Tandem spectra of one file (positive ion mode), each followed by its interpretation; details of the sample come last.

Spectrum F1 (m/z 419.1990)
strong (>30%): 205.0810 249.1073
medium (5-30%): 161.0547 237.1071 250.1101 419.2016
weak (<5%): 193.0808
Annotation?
Unassigned. Retention 134 s.

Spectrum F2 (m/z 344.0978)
strong (>30%): 81.0336 [C5H5O+] 89.0597 [C4H9O2+] 109.0285 [C6H5O2+] 155.0340 [C7H7O4+ loss of C7H11NO5]
medium (5-30%): 127.0391 [C6H7O3+] 133.0861 [C6H13O3+] 137.0234 [C7H5O3+] 173.0445 [C7H9O5+ loss of C7H9NO4] 327.2011 344.0969 [C14H18NO9+ precursor]
weak (<5%): 85.0284 93.0338 99.0440 [C5H7O2+] 109.1013 [C8H13+] 133.0649 135.0440 [C8H7O2+] 156.0374 177.1125 217.0494 235.0602 244.0861 263.0566
What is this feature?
Ion formula C14H18NO9+; adduct and structure open. (p = 0.98). Retention 143 s.

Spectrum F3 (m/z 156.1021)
strong (>30%): 128.1071 [C7H14NO+ loss of CO] 156.1020 [C8H14NO2+ precursor]
medium (5-30%): 55.0546 [C4H7+ loss of C4H7NO2] 58.0655 67.0544 [C5H7+ loss of C3H7NO2] 69.0700 [C5H9+ loss of C3H5NO2] 83.0128 83.0856 [C6H11+ loss of C2H3NO2] 86.0965 [C5H12N+ loss of C3H2O2] 93.0700 [C7H9+ loss of CH5NO2] 95.0856 97.0285 97.0649 [C6H9O+ loss of C2H5NO] 100.0394 109.0285 109.1013 111.0805 [C7H11O+ loss of CH3NO] 129.1105 139.0754 [C8H11O2+ loss of NH3]
weak (<5%): 71.0492 85.1012 [C6H13+ loss of C2HNO2] 137.0963
Annotation?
Tentative: Bemegride (C8H13NO2, [M+H]+), CCC1(C)CC(=O)NC(=O)C1, or a close isomer. (Piperidines). Retention 144 s.

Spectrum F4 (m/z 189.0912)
strong (>30%): 147.0805 [C10H11O+ loss of C2H2O] 161.0962 [C11H13O+ loss of CO] 189.0911 [C12H13O2+ precursor]
medium (5-30%): 97.1013 125.0962 128.0621 [C10H8+•] 131.0492 [C9H7O+ loss of C3H6O] 143.0857 [C11H11+ loss of CH2O2] 145.0649 [C10H9O+ loss of C2H4O] 147.0442 [C9H7O2+ loss of C3H6] 149.0234 171.0805 [C12H11O+ loss of H2O] 174.0676 [C11H10O2+•]
weak (<5%): 55.0546 [C4H7+ loss of C8H6O2] 105.0699 [C8H9+ loss of C4H4O2] 107.0492 [C7H7O+ loss of C5H6O] 117.0699 [C9H9+ loss of C3H4O2] 120.0809 133.0650 [C9H9O+ loss of C3H4O] 133.1013 [C10H13+ loss of C2O2] 159.0806 [C11H11O+ loss of CH2O] 162.1004
Best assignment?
Ion formula C12H13O2+; adduct and structure open. (p = 1.00). Retention 147 s.

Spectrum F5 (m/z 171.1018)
strong (>30%): 85.0285 [C4H5O2+ loss of C5H10O] 125.0598 [C7H9O2+ loss of C2H6O] 143.0856
medium (5-30%): 67.0544 [C5H7+ loss of C4H8O3] 69.0336 [C4H5O+ loss of C5H10O2] 69.0700 [C5H9+ loss of C4H6O3] 72.0445 89.0710 95.0492 [C6H7O+ loss of C3H8O2] 97.0649 [C6H9O+ loss of C3H6O2] 107.0855 [C8H11+ loss of CH2O2 + H2O] 111.0441 [C6H7O2+ loss of C3H8O] 111.0805 [C7H11O+ loss of C2H4O2] 112.0523 125.0959 [C8H13O+ loss of CH2O2] 127.0754 [C7H11O2+ loss of C2H4O] 128.0620 144.0893 148.9771 153.0547 153.0910 [C9H13O2+ loss of H2O] 171.1011 [C9H15O3+ precursor]
What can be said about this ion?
C9H15O3+; most likely C9H14O3 as [M+H]+. No structure assigned. (p = 0.94). Retention 147 s.
Possible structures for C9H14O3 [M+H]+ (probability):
CC1=CC(=O)CC(CC(C)O)O1 (in silico) (0.11)
7-methyl-1,6-dioxaspiro[4.5]decan-9-one, CC1CC(=O)CC2(CCCO2)O1 (0.03)
something else (0.86)

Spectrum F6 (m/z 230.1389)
strong (>30%): 152.1071 [C9H14NO+ loss of C2H6O3] 170.1176 [C9H16NO2+ loss of C2H4O2]
medium (5-30%): 88.0757 [C4H10NO+ loss of C7H10O3] 109.1013 [C8H13+ loss of C3H7NO4] 114.0551 [C5H8NO2+ loss of C6H12O2] 153.0911 [C9H13O2+ loss of C2H7NO2] 188.1284 [C9H18NO3+ loss of C2H2O] 212.1283 [C11H18NO3+ loss of H2O]
weak (<5%): 57.0702 [C4H9+ loss of C7H11NO4] 60.0446 67.0543 69.0700 86.0601 [C4H8NO+ loss of C7H12O3] 86.0964 107.0855 125.0961 135.0806 169.9951 171.1211 184.0971 230.1391 [C11H20NO4+ precursor]
What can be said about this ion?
Ion formula C11H20NO4+; adduct and structure open. (p = 1.00). Retention 152 s.

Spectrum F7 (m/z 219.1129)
strong (>30%): 159.0917 [C10H11N2+ loss of C2H4O2] 160.0758 [C10H10NO+ loss of C2H5NO] 177.1026 [C10H13N2O+ loss of C2H2O] 219.1118 [C12H15N2O2+ precursor]
medium (5-30%): 80.0262 [C5H4O+•] 95.0856 [C7H11+ loss of C5H4N2O2] 132.0809 [C9H10N+ loss of C3H5NO2] 137.0962 [C9H13O+ loss of C3H2N2O] 139.0737 151.0728 155.1065 165.0910 [C10H13O2+ loss of C2H2N2] 173.0960 183.1016 191.0702 201.0543 201.1025 [C12H13N2O+ loss of H2O]
weak (<5%): 81.0699 86.0965 113.0598 123.1170 [C9H15+ loss of C3N2O2] 161.0771
Which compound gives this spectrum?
C12H15N2O2+; most likely C12H14N2O2 as [M+H]+. No structure assigned. (p = 0.83). Retention 155 s.

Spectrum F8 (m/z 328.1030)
strong (>30%): 81.0336 [C5H5O+] 87.0077 [C3H3O3+] 127.0391 [C6H7O3+] 139.0392 [C7H7O3+ loss of C7H11NO5] 311.0762 [C14H15O8+ loss of NH3]
medium (5-30%): 73.0284 [C3H5O2+] 85.0285 [C4H5O2+] 89.0598 [C4H9O2+] 95.0130 [C5H3O2+] 109.0285 [C6H5O2+] 111.0441 [C6H7O2+] 133.0860 [C6H13O3+ loss of C8H5NO5] 136.0758 137.0235 [C7H5O3+ loss of C7H13NO5] 155.0340 [C7H7O4+ loss of C7H11NO4] 157.0497 [C7H9O4+ loss of C7H9NO4] 219.0652 [C12H11O4+ loss of C2H7NO4] 235.0964 [C13H15O4+ loss of CH3NO4] 247.0609 [C13H11O5+ loss of CH7NO3] 283.1765 286.0439 293.0657 [C14H13O7+ loss of H2O + NH3]
Identity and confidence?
C14H18NO8+; most likely C14H14O8 as [M+NH4]+. No structure assigned. (p = 0.97). Retention 157 s.

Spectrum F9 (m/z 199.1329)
strong (>30%): 121.1012 [C9H13+ loss of C2H6O3]
medium (5-30%): 79.0543 [C6H7+ loss of C5H12O3] 93.0699 [C7H9+ loss of C4H10O3] 122.1045 139.1118 [C9H15O+ loss of C2H4O2] 149.0962 [C10H13O+ loss of CH6O2] 153.0911 [C9H13O2+ loss of C2H6O] 167.1067 [C10H15O2+ loss of CH4O] 181.1222 [C11H17O2+ loss of H2O] 185.1174 [C10H17O3+ loss of CH2] 199.1333 [C11H19O3+ precursor]
weak (<5%): 81.0699 95.0855 97.0649 107.0856 [C8H11+ loss of C3H8O3] 123.0805 125.0233 125.0597 131.0856 [C10H11+ loss of CH8O3] 139.0754 157.0496 181.0863
Annotation?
C11H19O3+; most likely C11H18O3 as [M+H]+. No structure assigned. (p = 0.95). Retention 160 s.

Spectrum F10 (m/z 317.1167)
strong (>30%): 156.1021 [C8H14NO2+ loss of C5H7NO3S] 188.0742 [C8H14NO2S+ loss of C5H7NO3] 229.1007 [C10H17N2O2S+ loss of C3H4O3] 275.1064 [C11H19N2O4S+ loss of C2H2O]
medium (5-30%): 86.0601 [C4H8NO+] 86.0965 [C5H12N+] 88.0394 [C3H6NO2+] 102.0915 [C5H12NO+] 112.0395 [C5H6NO2+] 116.1071 [C6H14NO+] 123.1169 [C9H15+ loss of C4H6N2O5S] 130.0501 [C5H8NO3+ loss of C8H13NO2S] 154.0863 [C8H12NO2+ loss of C5H9NO3S] 186.0587 [C8H12NO2S+ loss of C5H9NO3] 216.1237 [C10H18NO4+ loss of C3H3NOS] 258.0795 [C11H16NO4S+ loss of C2H5NO] 271.1113 [C12H19N2O3S+ loss of CH2O2] 272.0810 276.1097 290.0907 299.1058 [C13H19N2O4S+ loss of H2O] 317.1167 [C13H21N2O5S+ precursor]
Identity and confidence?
C13H21N2O5S+; most likely C13H20N2O5S as [M+H]+. No structure assigned. (p = 0.93). Retention 170 s.

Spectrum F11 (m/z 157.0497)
strong (>30%): 95.0128 [C5H3O2+ loss of C2H6O2] 157.0495 [C7H9O4+ precursor]
medium (5-30%): 97.0284 [C5H5O2+ loss of C2H4O2] 115.0390 [C5H7O3+ loss of C2H2O] 128.1070 139.0390 [C7H7O3+ loss of H2O]
weak (<5%): 58.0654 69.0700 [C5H9+ loss of C2O4] 71.0492 [C4H7O+ loss of C3H2O3] 81.0699 83.0491 83.0855 86.0964 93.0700 95.0491 [C6H7O+ loss of CH2O3] 96.0161 97.0648 111.0805 121.1012 139.0752 139.1118 140.0422
Best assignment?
Ion formula C7H9O4+; adduct and structure open. (p = 1.00). Retention 172 s.

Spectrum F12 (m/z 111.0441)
strong (>30%): 67.0544 [C5H7+ loss of CO2] 83.0492 [C5H7O+ loss of CO] 111.0441 [C6H7O2+ precursor]
medium (5-30%): 55.0182 [C3H3O+ loss of C3H4O] 55.0546 [C4H7+ loss of C2O2] 65.0388 [C5H5+ loss of CH2O2] 68.0497 68.0576 69.0700 87.0041 88.0042 93.0336 [C6H5O+ loss of H2O] 93.0699 94.0288
weak (<5%): 69.0335 77.9990 82.0651 84.0445 92.0496 96.0094 97.0095
Identity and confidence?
Ion formula C6H7O2+; adduct and structure open. (p = 1.00). Retention 174 s.

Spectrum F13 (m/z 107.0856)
strong (>30%): 79.0543 [C6H7+ loss of C2H4] 91.0543 [C7H7+ loss of CH4] 105.0700 107.0856 [C8H11+ precursor]
medium (5-30%): 53.0390 [C4H5+ loss of C4H6] 65.0388 [C5H5+ loss of C3H6] 67.0543 [C5H7+ loss of C3H4] 80.0496 95.0492
weak (<5%): 66.0423 80.0572 92.0571 92.0622 105.0450
What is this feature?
Ion formula C8H11+; adduct and structure open. (p = 1.00). Retention 175 s.

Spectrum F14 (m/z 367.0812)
strong (>30%): 349.0705 [C20H13O6+ loss of H2O] 367.0813 [C20H15O7+ precursor]
medium (5-30%): 303.0650 [C19H11O4+ loss of CH2O2 + H2O] 320.0677 [C19H12O5+•] 321.0750 [C19H13O5+ loss of CH2O2] 331.0600 [C20H11O5+ loss of 2 H2O] 350.0739
weak (<5%): 136.0374 275.0703 [C18H11O3+ loss of C2H4O4] 332.0663 349.1668 349.1735
Identity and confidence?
C20H15O7+; most likely C20H14O7 as [M+H]+. No structure assigned. (p = 0.87). Retention 184 s.

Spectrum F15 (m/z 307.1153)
strong (>30%): 307.1153 [C14H20NaO6+ precursor]
medium (5-30%): 247.0942 [C12H16NaO4+ loss of C2H4O2] 261.1100 [C13H18NaO4+ loss of CH2O2]
weak (<5%): 116.1071 123.1170 [C9H15+ loss of C5H5NaO6] 193.0473 [C8H10NaO4+ loss of C6H10O2] 200.1466 202.1077 216.1222 248.0976 262.1118
Annotation?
C14H20NaO6+; most likely C14H20O6 as [M+Na]+. No structure assigned. (p = 0.95). Retention 185 s.

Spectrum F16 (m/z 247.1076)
strong (>30%): 159.0918 [C10H11N2+ tryptophan immonium] 188.0708 [C11H10NO2+ (*C(Cc1c[nH]c2ccccc12)C(=O)O)] 201.1025 [C12H13N2O+ loss of CH2O2] 207.0993
medium (5-30%): 130.0653 [C9H8N+ indolylmethyl (quinolinium)] 132.0809 [C9H10N+ (*Cc1c[nH]c2ccccc12)] 146.0602 [C9H8NO+ loss of C4H7NO2] 170.0601 [C11H8NO+ loss of C2H7NO2] 187.0869 [C11H11N2O+ loss of C2H4O2] 189.0742 202.1058 205.0985 229.0985
weak (<5%): 70.0652 81.0699 123.1169 160.0758 [C10H10NO+ loss of C3H5NO2] 160.0953 184.0761 [C12H10NO+ loss of CH5NO2] 205.0831 214.0988 247.1061 [C13H15N2O3+ precursor]
Annotation?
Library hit: N-Acetyltryptophan; C13H14N2O3; [M+H]+; CC(=O)NC(Cc1c[nH]c2ccccc12)C(=O)O. (Carboxylic acids and derivatives). Retention 186 s.

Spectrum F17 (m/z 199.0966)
strong (>30%): 153.0910 [C9H13O2+ loss of CH2O2] 157.0496 [C7H9O4+ loss of C3H6] 181.0860 [C10H13O3+ loss of H2O]
medium (5-30%): 93.0700 [C7H9+ loss of C3H6O4] 97.0285 [C5H5O2+ loss of C5H10O2] 107.0856 [C8H11+ loss of C2H4O4] 111.0441 [C6H7O2+ loss of C4H8O2] 111.0805 [C7H11O+ loss of C3H4O3] 115.0390 [C5H7O3+ loss of C5H8O] 121.1012 [C9H13+ loss of CH2O4] 125.0234 [C6H5O3+ loss of C4H10O] 125.0597 [C7H9O2+ loss of C3H6O2] 135.0805 [C9H11O+ loss of CH2O2 + H2O] 139.0391 [C7H7O3+ loss of C3H8O] 139.0754 [C8H11O2+ loss of C2H4O2] 142.0500 154.0945 163.0754 [C10H11O2+ loss of 2 H2O] 180.1021 182.0895 199.0965 [C10H15O4+ precursor]
weak (<5%): 100.0394
What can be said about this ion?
C10H15O4+; most likely C10H14O4 as [M+H]+. No structure assigned. (p = 0.97). Retention 187 s.

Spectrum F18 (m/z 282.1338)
strong (>30%): 111.0805 [C7H11O+ loss of C7H9NO4] 178.0864 [C10H12NO2+ loss of C4H8O3] 204.1021 [C12H14NO2+ loss of C2H6O3] 222.1126 [C12H16NO3+ loss of C2H4O2] 238.1076 [C12H16NO4+ loss of C2H4O]
medium (5-30%): 69.0700 [C5H9+] 93.0699 [C7H9+ loss of C7H11NO5] 95.0856 [C7H11+ loss of C7H9NO5] 100.0394 [C4H6NO2+ loss of C10H14O3] 113.0962 [C7H13O+ loss of C7H7NO4] 126.0187 [C5H4NO3+ loss of C9H16O2] 126.0551 [C6H8NO2+ loss of C8H12O3] 139.0755 [C8H11O2+ loss of C6H9NO3] 144.0656 [C6H10NO3+ loss of C8H10O2] 152.0343 [C7H6NO3+ loss of C7H14O2] 188.0555 [C7H10NO5+ loss of C7H10] 203.0705 [C12H11O3+ loss of C2H9NO2] 220.0970 [C12H14NO3+ loss of C2H6O2] 258.0921 260.0875 264.1233 [C14H18NO4+ loss of H2O] 282.1341 [C14H20NO5+ precursor]
Identity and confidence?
C14H20NO5+; most likely C14H19NO5 as [M+H]+. No structure assigned. (p = 0.94). Retention 188 s.

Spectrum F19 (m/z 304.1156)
strong (>30%): 113.0598 [C6H9O2+ loss of C8H10NNaO3] 260.0895 [C12H15NNaO4+ loss of C2H4O] 304.1156 [C14H19NNaO5+ precursor]
medium (5-30%): 210.0376 [C7H9NNaO5+ loss of C7H10]
weak (<5%): 69.0337 81.0700 [C6H9+] 84.0809 112.0758 [C6H10NO+ loss of C8H9NaO4] 121.1012 123.1169 [C9H15+ loss of C5H4NNaO5] 135.0783 [C7H12NaO+ loss of C7H7NO4] 140.0706 [C7H10NO2+ loss of C7H9NaO3] 165.0884 [C8H14NaO2+ loss of C6H5NO3] 195.0990 [C9H16NaO3+ loss of C5H3NO2] 202.1076 [C9H16NO4+ loss of C5H3NaO] 229.0475 232.0942 [C11H15NNaO3+ loss of C3H4O2] 247.0574 248.1055 261.0933 276.1209 [C13H19NNaO4+ loss of CO] 286.1059 [C14H17NNaO4+ loss of H2O]
What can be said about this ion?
C14H19NNaO5+; most likely C14H19NO5 as [M+Na]+. No structure assigned. (p = 0.92). Retention 189 s.

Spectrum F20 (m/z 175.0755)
strong (>30%): 160.0520 [C10H8O2+•] 175.0755 [C11H11O2+ precursor]
medium (5-30%): 147.0805 [C10H11O+ loss of CO]
weak (<5%): 83.0857 86.0965 87.0442 91.0543 [C7H7+ loss of C4H4O2] 105.0701 [C8H9+ loss of C3H2O2] 119.0857 [C9H11+ loss of C2O2] 125.0028 128.1074 129.0701 [C10H9+ loss of CH2O2] 130.0651 131.0857 [C10H11+ loss of CO2] 133.0650 133.1012 134.0712 144.0566 147.1170 148.0850 157.1011 161.0555
Identity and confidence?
Ion formula C11H11O2+; adduct and structure open. (p = 1.00). Retention 192 s.
Possible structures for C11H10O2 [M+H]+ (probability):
4-Methoxy-1-naphthol, COc1ccc(O)c2ccccc12 (0.37)
8-Methoxynaphthalene-1-ol, COc1cccc2cccc(O)c12 (0.06)
5-methoxynaphthalen-1-ol, COc1cccc2c(O)cccc12 (0.06)
something else (0.51)

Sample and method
Organism or sample type: Alternaria
MS platform: Q Exactive
Study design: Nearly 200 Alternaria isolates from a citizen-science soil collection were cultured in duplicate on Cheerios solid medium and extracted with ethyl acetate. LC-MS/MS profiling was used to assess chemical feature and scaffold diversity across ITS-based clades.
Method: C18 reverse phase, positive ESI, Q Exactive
Extract: ethyl acetate
Material: fungal culture extract
Time: 3 weeks
Data set: Chemical and Genetic Fungal Diversity
